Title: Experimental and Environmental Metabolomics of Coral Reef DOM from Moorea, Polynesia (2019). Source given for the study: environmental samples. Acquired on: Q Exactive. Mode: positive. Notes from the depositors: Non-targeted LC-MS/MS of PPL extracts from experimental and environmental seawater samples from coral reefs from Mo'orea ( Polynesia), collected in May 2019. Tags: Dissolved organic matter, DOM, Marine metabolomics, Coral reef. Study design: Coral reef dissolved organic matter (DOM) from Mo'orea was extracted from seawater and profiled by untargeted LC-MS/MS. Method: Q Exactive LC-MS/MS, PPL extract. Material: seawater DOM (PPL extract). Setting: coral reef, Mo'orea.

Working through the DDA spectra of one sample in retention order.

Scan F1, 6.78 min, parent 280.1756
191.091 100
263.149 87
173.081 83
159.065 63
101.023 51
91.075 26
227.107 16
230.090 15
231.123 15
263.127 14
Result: Ion C12H26NO6+, likely [M+NH4]+ of C12H22O6; structure open. Confidence 0.98.
Assigned peaks: 263.149 C12H23O6+; 231.123 C11H19O5+; 191.091 C8H15O5+; 101.023 C4H5O3+; 91.075 C4H11O2+

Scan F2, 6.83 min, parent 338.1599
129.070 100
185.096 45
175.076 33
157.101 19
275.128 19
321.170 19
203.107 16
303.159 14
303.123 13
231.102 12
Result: Composition C17H24NO6+; not identified further. Confidence 0.97.
Assigned peaks: 303.123 C17H19O5+; 275.128 C16H19O4+; 231.102 C14H15O3+; 203.107 C13H15O2+; 185.096 C13H13O+; 175.076 C11H11O2+; 157.101 C12H13+; 129.070 C10H9+

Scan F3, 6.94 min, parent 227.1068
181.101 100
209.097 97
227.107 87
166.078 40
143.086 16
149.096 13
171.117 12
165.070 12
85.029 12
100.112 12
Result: Composition C15H15O2+; not identified further. Confidence 1.00.
Assigned peaks: 227.107 precursor; 209.097 C15H13O+; 181.101 C14H13+; 171.117 C13H15+; 166.078 C13H10+•; 165.070 C13H9+; 143.086 C11H11+; 85.029 C4H5O2+

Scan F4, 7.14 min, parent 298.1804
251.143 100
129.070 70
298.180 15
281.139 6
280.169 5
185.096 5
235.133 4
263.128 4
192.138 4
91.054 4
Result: Composition C19H24NO2+; not identified further. Confidence 1.00.
Assigned peaks: 298.180 precursor; 251.143 C18H19O+; 185.096 C13H13O+; 129.070 C10H9+

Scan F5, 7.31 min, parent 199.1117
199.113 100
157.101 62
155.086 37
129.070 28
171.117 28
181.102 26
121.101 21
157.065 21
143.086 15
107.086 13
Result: Composition C14H15O+; not identified further. Confidence 1.00.
Assigned peaks: 199.113 precursor; 181.102 C14H13+; 171.117 C13H15+; 157.101 C12H13+; 157.065 C11H9O+; 155.086 C12H11+; 143.086 C11H11+; 129.070 C10H9+; 107.086 C8H11+

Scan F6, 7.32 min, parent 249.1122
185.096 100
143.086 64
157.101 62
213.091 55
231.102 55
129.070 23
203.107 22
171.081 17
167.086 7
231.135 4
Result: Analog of Zaluzanin C, 15-hydroxy (C=C1C(=O)OC2C1CCC(=C)C1CC(O)C(CO)C12); mass difference -16.0313, -CH4. So [M+H]+ of C14H16O4. The formula is firmer than the structure.
Assigned peaks: 231.102 C14H15O3+; 213.091 C14H13O2+; 203.107 C13H15O2+; 185.096 C13H13O+; 171.081 C12H11O+; 167.086 C13H11+; 157.101 C12H13+; 143.086 C11H11+; 129.070 C10H9+

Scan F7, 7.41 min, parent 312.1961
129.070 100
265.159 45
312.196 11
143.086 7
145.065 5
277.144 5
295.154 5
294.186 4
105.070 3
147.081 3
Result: Composition C20H26NO2+; not identified further. Confidence 1.00.
Assigned peaks: 312.196 precursor; 265.159 C19H21O+; 145.065 C10H9O+; 143.086 C11H11+; 129.070 C10H9+

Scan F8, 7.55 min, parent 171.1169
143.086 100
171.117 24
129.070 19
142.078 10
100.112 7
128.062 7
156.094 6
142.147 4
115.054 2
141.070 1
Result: Composition C13H15+; not identified further. Confidence 0.99.
Assigned peaks: 171.117 precursor; 143.086 C11H11+; 129.070 C10H9+

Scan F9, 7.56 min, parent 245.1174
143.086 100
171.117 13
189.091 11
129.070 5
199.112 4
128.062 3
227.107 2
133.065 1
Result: Composition C15H17O3+; not identified further. Confidence 1.00.
Assigned peaks: 189.091 C12H13O2+; 171.117 C13H15+; 143.086 C11H11+; 129.070 C10H9+

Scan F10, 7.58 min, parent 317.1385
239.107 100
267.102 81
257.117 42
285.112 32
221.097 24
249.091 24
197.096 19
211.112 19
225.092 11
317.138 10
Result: Composition C18H21O5+; not identified further. Possibly formed in the source. Confidence 1.00.
Assigned peaks: 317.138 precursor; 285.112 C17H17O4+; 267.102 C17H15O3+; 257.117 C16H17O3+; 249.091 C17H13O2+; 239.107 C16H15O2+; 225.092 C15H13O2+; 221.097 C16H13O+; 211.112 C15H15O+; 197.096 C14H13O+

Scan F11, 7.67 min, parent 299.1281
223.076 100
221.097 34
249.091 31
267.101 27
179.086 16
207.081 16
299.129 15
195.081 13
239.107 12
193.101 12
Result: Composition C18H19O4+; not identified further. Confidence 1.00.
Assigned peaks: 299.129 precursor; 249.091 C17H13O2+; 239.107 C16H15O2+; 223.076 C15H11O2+; 221.097 C16H13O+; 207.081 C15H11O+; 195.081 C14H11O+; 193.101 C15H13+; 179.086 C14H11+

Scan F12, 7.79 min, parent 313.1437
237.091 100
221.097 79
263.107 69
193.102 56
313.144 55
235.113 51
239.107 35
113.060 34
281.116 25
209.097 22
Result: Composition C19H21O4+; not identified further. Confidence 1.00.
Assigned peaks: 313.144 precursor; 263.107 C18H15O2+; 239.107 C16H15O2+; 237.091 C16H13O2+; 221.097 C16H13O+; 209.097 C15H13O+; 193.102 C15H13+; 113.060 C6H9O2+

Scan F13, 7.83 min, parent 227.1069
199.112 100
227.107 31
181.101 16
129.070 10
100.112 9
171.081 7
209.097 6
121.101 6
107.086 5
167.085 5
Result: Composition C15H15O2+; not identified further. Confidence 1.00.
Assigned peaks: 227.107 precursor; 209.097 C15H13O+; 199.112 C14H15O+; 181.101 C14H13+; 171.081 C12H11O+; 167.085 C13H11+; 129.070 C10H9+; 107.086 C8H11+

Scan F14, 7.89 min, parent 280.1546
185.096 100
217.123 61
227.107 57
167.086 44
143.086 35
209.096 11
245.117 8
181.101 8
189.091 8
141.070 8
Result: Level 3: related to the [M+NH4]+ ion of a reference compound, C=C1C(=O)OC2C1CCC(C)C1(CCC(=O)O1)C2(C)O, with -H2O (-18.0106 Da). Ion formula C15H22NO4+. The link is tentative.
Assigned peaks: 245.117 C15H17O3+; 227.107 C15H15O2+; 217.123 C14H17O2+; 209.096 C15H13O+; 189.091 C12H13O2+; 185.096 C13H13O+; 181.101 C14H13+; 167.086 C13H11+; 143.086 C11H11+; 141.070 C11H9+

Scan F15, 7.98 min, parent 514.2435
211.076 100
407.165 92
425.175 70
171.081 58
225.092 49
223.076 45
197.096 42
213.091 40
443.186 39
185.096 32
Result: Composition C28H36NO8+; not identified further. Confidence 0.91.
Assigned peaks: 443.186 C28H27O5+; 425.175 C28H25O4+; 225.092 C15H13O2+; 223.076 C15H11O2+; 213.091 C14H13O2+; 211.076 C14H11O2+; 197.096 C14H13O+; 185.096 C13H13O+; 171.081 C12H11O+

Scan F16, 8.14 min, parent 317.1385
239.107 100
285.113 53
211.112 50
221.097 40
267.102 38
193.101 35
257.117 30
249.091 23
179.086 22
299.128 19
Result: Composition C18H21O5+; not identified further. Confidence 1.00.
Assigned peaks: 299.128 C18H19O4+; 285.113 C17H17O4+; 267.102 C17H15O3+; 257.117 C16H17O3+; 249.091 C17H13O2+; 239.107 C16H15O2+; 221.097 C16H13O+; 211.112 C15H15O+; 193.101 C15H13+; 179.086 C14H11+

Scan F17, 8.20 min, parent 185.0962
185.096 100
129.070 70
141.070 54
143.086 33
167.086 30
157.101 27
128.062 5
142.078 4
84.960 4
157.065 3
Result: Composition C13H13O+; not identified further. Confidence 1.00.
Assigned peaks: 185.096 precursor; 167.086 C13H11+; 157.101 C12H13+; 157.065 C11H9O+; 143.086 C11H11+; 141.070 C11H9+; 129.070 C10H9+

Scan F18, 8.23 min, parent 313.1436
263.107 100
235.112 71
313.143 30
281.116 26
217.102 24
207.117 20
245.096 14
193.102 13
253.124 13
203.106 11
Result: Composition C19H21O4+; not identified further. Confidence 0.99.
Assigned peaks: 313.143 precursor; 263.107 C18H15O2+; 245.096 C18H13O+; 235.112 C17H15O+; 217.102 C17H13+; 207.117 C16H15+; 203.106 C13H15O2+; 193.102 C15H13+

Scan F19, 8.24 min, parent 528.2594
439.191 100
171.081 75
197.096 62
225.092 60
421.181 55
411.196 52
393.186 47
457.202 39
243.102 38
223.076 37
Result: Ion C29H38NO8+, likely [M+NH4]+ of C29H34O8; structure open. Confidence 0.90.
Assigned peaks: 457.202 C29H29O5+; 439.191 C29H27O4+; 411.196 C28H27O3+; 393.186 C28H25O2+; 243.102 C15H15O3+; 225.092 C15H13O2+; 223.076 C15H11O2+; 197.096 C14H13O+; 171.081 C12H11O+

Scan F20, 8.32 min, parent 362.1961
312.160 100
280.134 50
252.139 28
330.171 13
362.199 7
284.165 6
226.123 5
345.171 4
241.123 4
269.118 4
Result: Ion C20H28NO5+, likely [M+H]+ of C20H27NO5; structure open. Confidence 0.99.
Assigned peaks: 362.199 precursor; 345.171 C20H25O5+; 330.171 C19H24NO4+; 312.160 C19H22NO3+; 284.165 C18H22NO2+; 280.134 C18H18NO2+; 252.139 C17H18NO+; 241.123 C16H17O2+; 226.123 C15H16NO+

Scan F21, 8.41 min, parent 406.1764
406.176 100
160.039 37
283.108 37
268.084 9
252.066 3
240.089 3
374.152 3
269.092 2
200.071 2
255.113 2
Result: Ion C23H24N3O4+, likely [M+H]+ of C23H23N3O4; structure open. Confidence 0.88.
Assigned peaks: 406.176 precursor; 283.108 C16H15N2O3+; 269.092 C15H13N2O3+; 268.084 C15H12N2O3+•; 255.113 C15H15N2O2+; 252.066 C15H10NO3+; 200.071 C12H10NO2+; 160.039 C9H6NO2+

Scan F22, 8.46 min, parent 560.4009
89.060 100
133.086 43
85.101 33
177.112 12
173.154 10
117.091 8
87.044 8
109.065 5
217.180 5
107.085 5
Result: Ion C26H58NO11+, likely [M+NH4]+ of C26H54O11; structure open. Confidence 0.98.
Ranked candidates for C26H54O11 [M+NH4]+: CCCCCCOCCOCCOCCOCCOCCOCCOCCOCCOCCOCCO 10%; none of these 90%
Assigned peaks: 217.180 C12H25O3+; 177.112 C8H17O4+; 173.154 C10H21O2+; 133.086 C6H13O3+; 117.091 C6H13O2+; 109.065 C7H9O+; 107.085 C8H11+; 89.060 C4H9O2+; 87.044 C4H7O2+; 85.101 C6H13+

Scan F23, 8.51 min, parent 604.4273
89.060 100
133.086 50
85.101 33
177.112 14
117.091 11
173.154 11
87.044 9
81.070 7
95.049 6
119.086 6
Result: Ion C28H62NO12+, likely [M+NH4]+ of C28H58O12; structure open. Likely class: Organooxygen compounds. Confidence 0.93.
Ranked candidates for C28H58O12 [M+NH4]+: CCCCCCOCCOCCOCCOCCOCCOCCOCCOCCOCCOCCOCCO 49%; CCC(C)CCOCCOCCOCCOCCOCCOCCOCCOCCOCCOCCOCCO (in silico) 4%; none of these 47%
Assigned peaks: 177.112 C8H17O4+; 173.154 C10H21O2+; 133.086 C6H13O3+; 119.086 C9H11+; 117.091 C6H13O2+; 95.049 C6H7O+; 89.060 C4H9O2+; 87.044 C4H7O2+; 85.101 C6H13+; 81.070 C6H9+

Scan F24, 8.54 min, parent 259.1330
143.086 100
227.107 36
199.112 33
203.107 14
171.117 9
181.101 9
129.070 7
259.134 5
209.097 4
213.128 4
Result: Composition C16H19O3+; not identified further. Confidence 1.00.
Assigned peaks: 259.134 precursor; 227.107 C15H15O2+; 213.128 C15H17O+; 209.097 C15H13O+; 203.107 C13H15O2+; 199.112 C14H15O+; 181.101 C14H13+; 171.117 C13H15+; 143.086 C11H11+; 129.070 C10H9+

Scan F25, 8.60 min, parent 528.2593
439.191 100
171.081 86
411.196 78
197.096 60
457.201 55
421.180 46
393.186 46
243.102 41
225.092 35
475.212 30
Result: Ion C29H38NO8+, likely [M+NH4]+ of C29H34O8; structure open. Confidence 0.94.
Assigned peaks: 475.212 C29H31O6+; 457.201 C29H29O5+; 439.191 C29H27O4+; 411.196 C28H27O3+; 393.186 C28H25O2+; 243.102 C15H15O3+; 225.092 C15H13O2+; 197.096 C14H13O+; 171.081 C12H11O+

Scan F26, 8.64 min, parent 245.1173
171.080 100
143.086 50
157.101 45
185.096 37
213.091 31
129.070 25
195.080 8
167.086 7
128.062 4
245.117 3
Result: Composition C15H17O3+; not identified further. Confidence 1.00.
Assigned peaks: 245.117 precursor; 213.091 C14H13O2+; 195.080 C14H11O+; 185.096 C13H13O+; 171.080 C12H11O+; 167.086 C13H11+; 157.101 C12H13+; 143.086 C11H11+; 129.070 C10H9+

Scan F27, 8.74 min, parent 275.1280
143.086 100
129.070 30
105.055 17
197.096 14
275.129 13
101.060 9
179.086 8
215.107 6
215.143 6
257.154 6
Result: Composition C16H19O4+; not identified further. Confidence 0.99.
Assigned peaks: 275.129 precursor; 215.107 C14H15O2+; 197.096 C14H13O+; 179.086 C14H11+; 143.086 C11H11+; 129.070 C10H9+; 105.055 C4H9O3+; 101.060 C5H9O2+

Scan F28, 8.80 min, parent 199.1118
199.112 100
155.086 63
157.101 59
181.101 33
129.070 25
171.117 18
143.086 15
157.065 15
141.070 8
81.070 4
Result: Composition C14H15O+; not identified further. Confidence 1.00.
Assigned peaks: 199.112 precursor; 181.101 C14H13+; 171.117 C13H15+; 157.101 C12H13+; 157.065 C11H9O+; 155.086 C12H11+; 143.086 C11H11+; 141.070 C11H9+; 129.070 C10H9+; 81.070 C6H9+

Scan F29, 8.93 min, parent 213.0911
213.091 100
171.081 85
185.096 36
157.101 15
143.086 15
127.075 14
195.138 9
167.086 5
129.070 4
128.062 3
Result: Composition C14H13O2+; not identified further. Confidence 1.00.
Assigned peaks: 213.091 precursor; 185.096 C13H13O+; 171.081 C12H11O+; 167.086 C13H11+; 157.101 C12H13+; 143.086 C11H11+; 129.070 C10H9+

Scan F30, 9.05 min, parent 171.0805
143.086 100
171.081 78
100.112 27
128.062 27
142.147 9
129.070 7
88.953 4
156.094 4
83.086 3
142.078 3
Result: Composition C12H11O+; not identified further. Confidence 1.00.
Assigned peaks: 171.081 precursor; 143.086 C11H11+; 129.070 C10H9+; 128.062 C10H8+•

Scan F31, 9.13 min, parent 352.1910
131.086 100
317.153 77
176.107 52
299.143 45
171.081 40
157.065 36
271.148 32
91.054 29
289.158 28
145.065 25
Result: Composition C22H26NO3+; not identified further. Confidence 0.98.
Assigned peaks: 317.153 C22H21O2+; 299.143 C22H19O+; 271.148 C21H19+; 176.107 C11H14NO+; 171.081 C12H11O+; 157.065 C11H9O+; 145.065 C10H9O+; 131.086 C10H11+; 91.054 C7H7+

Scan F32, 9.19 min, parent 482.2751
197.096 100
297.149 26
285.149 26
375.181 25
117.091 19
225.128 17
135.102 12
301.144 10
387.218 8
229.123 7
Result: Ion C25H40NO8+, likely [M+NH4]+ of C25H36O8; structure open. Confidence 0.97.
Assigned peaks: 229.123 C15H17O2+; 225.128 C16H17O+; 197.096 C14H13O+; 135.102 C6H15O3+; 117.091 C6H13O2+

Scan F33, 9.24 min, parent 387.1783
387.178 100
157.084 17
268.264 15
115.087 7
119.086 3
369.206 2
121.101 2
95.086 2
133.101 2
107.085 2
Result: Ion C20H28NaO6+, likely [M+Na]+ of C20H28O6; structure open. Confidence 0.95.
Assigned peaks: 387.178 precursor; 157.084 C6H14NaO3+; 133.101 C10H13+; 121.101 C9H13+; 119.086 C9H11+; 107.085 C8H11+; 95.086 C7H11+

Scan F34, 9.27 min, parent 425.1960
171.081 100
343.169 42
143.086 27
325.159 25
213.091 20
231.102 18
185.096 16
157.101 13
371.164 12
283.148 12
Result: Composition C25H29O6+; not identified further. Confidence 0.99.
Assigned peaks: 371.164 C25H23O3+; 343.169 C24H23O2+; 325.159 C24H21O+; 283.148 C22H19+; 231.102 C14H15O3+; 213.091 C14H13O2+; 185.096 C13H13O+; 171.081 C12H11O+; 157.101 C12H13+; 143.086 C11H11+

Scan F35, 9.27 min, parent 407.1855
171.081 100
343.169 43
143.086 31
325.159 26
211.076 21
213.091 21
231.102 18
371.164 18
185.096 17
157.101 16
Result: Composition C25H27O5+; not identified further. Confidence 1.00.
Assigned peaks: 371.164 C25H23O3+; 343.169 C24H23O2+; 325.159 C24H21O+; 231.102 C14H15O3+; 213.091 C14H13O2+; 211.076 C14H11O2+; 185.096 C13H13O+; 171.081 C12H11O+; 157.101 C12H13+; 143.086 C11H11+

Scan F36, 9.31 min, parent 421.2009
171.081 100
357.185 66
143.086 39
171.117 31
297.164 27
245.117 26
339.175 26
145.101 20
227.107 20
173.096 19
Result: Composition C26H29O5+; not identified further. Confidence 1.00.
Assigned peaks: 357.185 C25H25O2+; 339.175 C25H23O+; 297.164 C23H21+; 245.117 C15H17O3+; 227.107 C15H15O2+; 173.096 C12H13O+; 171.117 C13H15+; 171.081 C12H11O+; 145.101 C11H13+; 143.086 C11H11+

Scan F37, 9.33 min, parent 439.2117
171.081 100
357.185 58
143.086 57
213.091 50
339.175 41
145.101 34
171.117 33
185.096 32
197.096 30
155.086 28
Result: Composition C26H31O6+; not identified further. Confidence 0.99.
Assigned peaks: 357.185 C25H25O2+; 339.175 C25H23O+; 213.091 C14H13O2+; 197.096 C14H13O+; 185.096 C13H13O+; 171.117 C13H15+; 171.081 C12H11O+; 155.086 C12H11+; 145.101 C11H13+; 143.086 C11H11+

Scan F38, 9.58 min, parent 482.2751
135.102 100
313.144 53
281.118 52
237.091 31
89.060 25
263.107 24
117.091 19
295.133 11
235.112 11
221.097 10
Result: Ion C25H40NO8+, likely [M+NH4]+ of C25H36O8; structure open. Confidence 0.95.
Assigned peaks: 263.107 C18H15O2+; 237.091 C16H13O2+; 235.112 C17H15O+; 221.097 C16H13O+; 135.102 C6H15O3+; 117.091 C6H13O2+; 89.060 C4H9O2+
